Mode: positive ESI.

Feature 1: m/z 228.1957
95.0860:100 [C7H11+] 175.1481:67 [C13H19+] 109.1015:64 [C8H13+]
81.0705:43 [C6H9+] 83.0861:35 [C6H11+] 97.1017:24 [C7H13+]
193.1587:23 [C13H21O+] 133.1012:22 [C10H13+] 119.0858:21 [C9H11+]
93.0703:14 [C7H9+] 147.1167:14 [C11H15+] 111.0807:11 [C7H11O+]
151.1480:11 [C11H19+] 97.0652:10 [C6H9O+] 228.1958:10 [C13H26NO2+ (precursor)]
137.0960:10 105.0702:9 [C8H9+] 149.1325:8 [C11H17+]
123.1169:8 [C9H15+] 211.1692:7 [C13H23O2+] 121.1013:7 [C9H13+]
107.0858:7 [C8H11+] 91.0547:7 [C7H7+] 135.1167:6 [C10H15+]
85.0653:6 [C5H9O+] 79.0549:6 [C6H7+] 210.1856:4 [C13H24NO+]
123.0806:4 [C8H11O+]
Annotation: The ion is C13H26NO2+. Confidence 1.00. Eluted at 496 s.

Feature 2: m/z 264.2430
264.2431:100 [C16H30N3+ (precursor)] 196.1807:40 [C11H22N3+] 128.1183:33 [C6H14N3+]
Annotation: C16H30N3+; most likely C16H29N3 as [M+H]+. No structure assigned. Confidence 0.91. Eluted at 514 s.
Structure candidates for C16H29N3 [M+H]+, most likely first: 1,2,3-tris(3-methylbut-2-enyl)guanidine, CC(C)=CCN=C(NCC=C(C)C)NCC=C(C)C, p=21%; CC(C)=CCNC(=N)N(CC=C(C)C)CC=C(C)C (in silico), p=13%; other, p=66%

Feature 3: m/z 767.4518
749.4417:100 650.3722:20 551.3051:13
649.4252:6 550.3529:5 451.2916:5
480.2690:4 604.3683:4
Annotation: No annotation. Eluted at 506 s.

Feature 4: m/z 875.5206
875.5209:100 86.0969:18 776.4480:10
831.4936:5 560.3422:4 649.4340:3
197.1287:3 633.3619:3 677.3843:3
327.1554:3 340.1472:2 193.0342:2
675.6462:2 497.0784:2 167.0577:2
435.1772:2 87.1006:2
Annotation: No annotation. Eluted at 493 s.

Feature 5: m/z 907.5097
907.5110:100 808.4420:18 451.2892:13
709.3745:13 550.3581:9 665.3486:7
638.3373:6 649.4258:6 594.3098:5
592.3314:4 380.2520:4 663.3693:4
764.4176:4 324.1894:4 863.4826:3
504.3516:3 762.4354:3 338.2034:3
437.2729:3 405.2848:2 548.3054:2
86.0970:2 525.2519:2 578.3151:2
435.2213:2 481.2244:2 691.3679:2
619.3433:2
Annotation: Unassigned. Eluted at 512 s.

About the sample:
Source given for the study: environmental samples
Acquired on: Q Exactive
Preparation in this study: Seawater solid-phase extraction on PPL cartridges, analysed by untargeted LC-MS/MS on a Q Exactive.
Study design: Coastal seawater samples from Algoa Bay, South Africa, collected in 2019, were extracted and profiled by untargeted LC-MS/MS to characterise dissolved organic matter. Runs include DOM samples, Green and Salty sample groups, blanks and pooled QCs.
Extract: PPL solid-phase extraction
Material: coastal sea water DOM
Dataset: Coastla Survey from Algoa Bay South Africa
